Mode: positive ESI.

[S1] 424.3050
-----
81.0700   5% C6H9+;
95.0856   5% C7H11+;
107.0855   5% C8H11+;
121.1011   6% C9H13+;
145.1011   4% C11H13+;
157.1013   6% C12H13+;
159.1171   7% C12H15+;
199.1483   4% C15H19+;
211.1480   4% C16H19+;
245.1539   5%;
252.1866   4%;
317.2257   5%;
335.2365   10% C24H31O+ loss of H11NO4;
353.2477   59% C24H33O2+ loss of H9NO3;
354.2502   5%;
371.2581   100% C24H35O3+ loss of 2 H2O + NH3;
372.2621   12%;
389.2690   10%
-----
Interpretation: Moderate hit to 3-Dehydrocholic acid, C1(O)CC2CC(=O)CCC2(C)C2CC(O)C3(C)C(C(C)CCC(=O)O)CCC3C12; C24H38O5 as [M+NH4]+. The formula is firmer than the structure. RT = 4.3 min

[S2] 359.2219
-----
67.0546   10% C5H7+;
81.0701   20% C6H9+;
95.0857   14% C7H11+;
107.0854   13% C8H11+;
119.0855   11% C9H11+;
121.1011   14% C9H13+;
133.1008   9% C10H13+;
145.1011   11% C11H13+;
147.1164   12% C11H15+;
157.1009   7% C12H13+;
159.1169   18% C12H15+;
161.1327   9% C12H17+;
175.1119   28% C12H15O+;
185.1318   12% C14H17+;
197.1321   7% C15H17+;
199.1487   7% C15H19+;
239.1796   10% C18H23+;
267.1737   29% C19H23O+ loss of C3H8O3;
273.1487   9% C17H21O3+ loss of C5H10O;
275.1632   10% C17H23O3+ loss of C5H8O;
295.2049   8% C21H27O+ loss of CH2O2 + H2O;
313.2154   10% C21H29O2+ loss of CH2O2;
323.1998   7% C22H27O2+ loss of 2 H2O;
323.2356   8%;
341.2110   100% C22H29O3+ loss of H2O;
341.2488   25%;
342.2141   10%;
359.2214   77% C22H31O4+ (precursor)
-----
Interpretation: The ion is C22H31O4+. RT = 4.3 min

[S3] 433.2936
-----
81.0700   12% C6H9+;
93.0698   13% C7H9+;
95.0855   19% C7H11+;
105.0700   9% C8H9+;
107.0854   16% C8H11+;
109.1012   16% C8H13+;
119.0856   15% C9H11+;
121.1011   16% C9H13+;
123.0806   9% C8H11O+;
131.0855   9% C10H11+;
133.1011   14% C10H13+;
135.1168   13% C10H15+;
137.0963   9% C9H13O+;
145.1010   14% C11H13+;
147.1167   11% C11H15+;
157.1012   12% C12H13+;
159.1169   29% C12H15+;
173.1323   9% C13H17+;
177.1278   10% C12H17O+;
185.1327   10% C14H17+;
189.1270   9% C13H17O+;
227.1433   12% C16H19O+;
361.2526   27% C26H33O+ loss of H8O4;
379.2626   63% C26H35O2+ loss of 3 H2O;
397.2725   100% C26H37O3+ loss of 2 H2O;
398.2751   9%;
415.2831   36% C26H39O4+ loss of H2O;
433.2955   35% C26H41O5+ (precursor)
-----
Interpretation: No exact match. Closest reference: a known compound, CC(CCC(=O)O)C1CCC2C3C(=O)CC4CC(=O)CCC4(C)C3CCC12C ([M+H]+ 389.2686), shifted by +44.0262 (+C2H4O). That gives C26H40O5 ([M+H]+). The link is tentative. RT = 4.3 min

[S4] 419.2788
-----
81.0700   28% C6H9+;
93.0699   32% C7H9+;
95.0853   37% C7H11+;
105.0699   40% C8H9+;
107.0854   44% C8H11+;
109.1014   38% C8H13+;
119.0856   29% C9H11+;
121.1007   45% C9H13+;
130.0650   28%;
133.1013   45% C10H13+;
135.1169   36% C10H15+;
145.1007   55% C11H13+;
147.1167   26% C11H15+;
157.1011   23% C12H13+;
159.1170   100% C12H15+;
161.1325   46% C12H17+;
163.1118   26% C11H15O+;
171.1170   28% C13H15+;
175.1118   25% C12H15O+;
177.1270   56% C12H17O+;
181.1220   26% C11H17O2+;
195.1379   28% C12H19O2+;
205.1219   53% C13H17O2+;
223.1323   23%;
365.2475   58% C25H33O2+ loss of 3 H2O;
383.2579   76% C25H35O3+ loss of 2 H2O;
401.2248   23%;
401.2683   50% C25H37O4+ loss of H2O
-----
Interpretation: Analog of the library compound (CC(CCC(=O)O)C1CCC2C3C(=O)C(O)C4CC(O)CCC4(C)C3CCC12C); mass difference +12.0000, +C. Formula C25H38O5, [M+H]+. The link is tentative. RT = 4.4 min

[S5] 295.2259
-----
67.0545   58% C5H7+;
69.0703   42% C5H9+;
71.0858   49% C5H11+;
79.0544   38% C6H7+;
81.0699   58% C6H9+;
83.0854   43% C6H11+;
93.0698   52% C7H9+;
95.0855   51% C7H11+;
97.1010   34% C7H13+;
99.0803   52% C6H11O+;
105.0698   26% C8H9+;
107.0853   42% C8H11+;
109.1009   30% C8H13+;
111.0803   26% C7H11O+;
119.0853   26% C9H11+;
121.1010   25% C9H13+;
125.0956   40% C8H13O+;
133.1013   25% C10H13+;
135.1165   26% C10H15+;
147.1165   33% C11H15+;
149.1322   23% C11H17+;
151.1115   42% C10H15O+;
159.1168   23% C12H15+;
161.1324   27% C12H17+;
163.1116   25% C11H15O+;
165.1271   23% C11H17O+;
277.2153   100% C18H29O2+ loss of H2O;
295.2269   41% C18H31O3+ (precursor)
-----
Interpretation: The ion is C18H31O3+. RT = 4.4 min

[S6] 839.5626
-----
429.2612   13%;
430.2630   17%;
431.2764   100% C24H40NaO5+;
432.2778   14%
-----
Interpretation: The ion is C48H80NaO10+. Likely class: Steroids and steroid derivatives. RT = 4.4 min

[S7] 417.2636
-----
81.0699   12% C6H9+;
93.0699   12% C7H9+;
95.0855   16% C7H11+;
105.0701   7% C8H9+;
107.0854   19% C8H11+;
109.1014   21% C8H13+;
119.0856   12% C9H11+;
121.0649   9% C8H9O+;
121.1010   13% C9H13+;
125.0965   10% C8H13O+;
133.1008   11% C10H13+;
135.0801   11% C9H11O+;
135.1165   10% C10H15+;
145.1010   20% C11H13+;
147.1166   18% C11H15+;
159.1167   19% C12H15+;
161.1326   12% C12H17+;
169.1009   10% C13H13+;
171.1168   12% C13H15+;
173.1325   11% C13H17+;
197.1327   6% C15H17+;
277.1430   27%;
287.2012   10%;
353.2455   8% C24H33O2+ loss of CH2O2 + H2O;
363.2319   10% C25H31O2+ loss of 3 H2O;
381.2419   23% C25H33O3+ loss of 2 H2O;
399.2511   26% C25H35O4+ loss of H2O;
417.2654   100% C25H37O5+ (precursor)
-----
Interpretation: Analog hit: Gitoxigenin | CC12CCC(O)CC1CCC1C2CCC2(C)C(C3=CC(=O)OC3)C(O)CC12O | [M+H-H2O]+ | delta +44.0262 | +C2H4O. Ion formula C25H37O5+. Treat the relationship as a lead only. RT = 4.5 min

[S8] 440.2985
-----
81.0700   37% C6H9+;
95.0855   37% C7H11+;
101.0597   25% C5H9O2+;
105.0697   34% C8H9+;
107.0856   37% C8H11+;
109.1009   31% C8H13+;
119.0855   30% C9H11+;
121.1013   36% C9H13+;
131.0853   50% C10H11+;
133.1012   100% C10H13+;
135.1170   43% C10H15+;
143.0855   35% C11H11+;
145.1010   81% C11H13+;
147.1168   56% C11H15+;
151.1117   79%;
157.1011   32% C12H13+;
159.1167   62% C12H15+;
161.1322   35% C12H17+;
199.1480   25% C15H19+;
207.1379   32% C13H19O2+;
291.2105   41%;
309.2201   32%;
327.2313   24%;
333.2201   34%;
341.2481   74%;
351.2317   95% C24H31O2+ loss of H11NO4;
369.2426   95% C24H33O3+ loss of H9NO3;
387.2507   32%
-----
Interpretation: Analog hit: cholic acid | CC(CCC(=O)O)C1CCC2C3C(O)CC4CC(O)CCC4(C)C3CC(O)C12C | [M+NH4]+ | delta +13.9793 | +O -H2. That gives C24H38O6 ([M+NH4]+). The formula is firmer than the structure. RT = 4.6 min

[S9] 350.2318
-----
81.0700   8% C6H9+;
95.0854   5% C7H11+;
195.1151   11%;
213.1267   5%;
251.1792   35% C19H23+ loss of CH9NO4;
252.1826   4%;
255.2086   4%;
256.2133   5%;
257.2169   12%;
269.1895   100% C19H25O+ loss of CH7NO3;
270.1936   11%;
279.1745   4% C20H23O+ loss of H9NO3;
297.1840   13% C20H25O2+ loss of 2 H2O + NH3;
314.1821   5%;
315.1951   68% C20H27O3+ loss of H2O + NH3;
316.1994   6%;
331.2537   17%;
332.1911   8%
-----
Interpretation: C20H32NO4+; most likely C20H28O4 as [M+NH4]+. No structure assigned. RT = 4.6 min

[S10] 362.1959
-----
81.0701   5% C6H9+;
93.0700   4% C7H9+;
107.0852   4% C8H11+;
133.1013   5% C10H13+;
157.1013   4% C12H13+;
159.1165   11% C12H15+;
217.0861   79% C13H13O3+;
229.0856   4% C14H13O3+;
253.1570   5%;
253.1955   11% C19H25+;
271.2056   5% C19H27O+ loss of CHNO4;
299.1631   12% C19H23O3+ loss of CH5NO2;
327.2314   23%;
345.1700   100% C20H25O5+ loss of NH3;
345.2395   29%;
346.1742   13%
-----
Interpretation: C20H28NO5+; most likely C20H24O5 as [M+NH4]+. No structure assigned. RT = 4.6 min

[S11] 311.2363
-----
69.0701   7% C5H9+;
81.0700   27% C6H9+;
83.0857   6% C6H11+;
93.0698   6% C7H9+;
95.0857   11% C7H11+;
105.0697   6% C8H9+;
107.0854   9% C8H11+;
109.1012   8% C8H13+;
119.0857   8% C9H11+;
121.1011   7% C9H13+;
129.8347   5%;
133.1008   9% C10H13+;
135.1167   8% C10H15+;
145.1010   9% C11H13+;
149.1318   7% C11H17+;
156.0759   7%;
161.1329   5% C12H17+;
173.1327   8% C13H17+;
199.1478   6% C15H19+;
201.1292   6%;
237.1335   8%;
253.1948   35% C19H25+ loss of C3H6O;
255.2107   20% C19H27+ loss of C3H4O;
259.1251   5%;
268.1342   6%;
283.2420   8% C21H31+ loss of CO;
293.2255   31% C22H29+ loss of H2O;
311.2363   100% C22H31O+ (precursor)
-----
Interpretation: Best ion formula, uncertain: C22H31O+. RT = 4.6 min

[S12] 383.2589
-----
69.0703   6% C5H9+;
81.0700   7% C6H9+;
95.0855   15% C7H11+;
101.0598   5% C5H9O2+;
105.0699   5% C8H9+;
107.0856   13% C8H11+;
109.1011   14% C8H13+;
119.0853   6% C9H11+;
121.1010   6% C9H13+;
133.1011   6% C10H13+;
135.1170   5% C10H15+;
145.1011   12% C11H13+;
147.1167   6% C11H15+;
157.1007   7% C12H13+;
159.1172   14% C12H15+;
169.1012   5% C13H13+;
171.1172   14% C13H15+;
183.1172   13% C14H15+;
187.1487   5% C14H19+;
197.1326   5% C15H17+;
243.1373   7% C16H19O2+;
249.1651   6% C19H21+;
265.1949   7% C20H25+;
283.1691   13% C19H23O2+;
283.2021   6%;
347.2382   6% C25H31O+ loss of 2 H2O;
365.2469   36% C25H33O2+ loss of H2O;
383.2576   100% C25H35O3+ (precursor)
-----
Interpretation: Best ion formula, uncertain: C25H35O3+. RT = 4.7 min

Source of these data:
Source: Rattus norvegicus
Mass spectrometer: maXis
Method: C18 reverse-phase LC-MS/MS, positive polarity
Material: feces
Dataset: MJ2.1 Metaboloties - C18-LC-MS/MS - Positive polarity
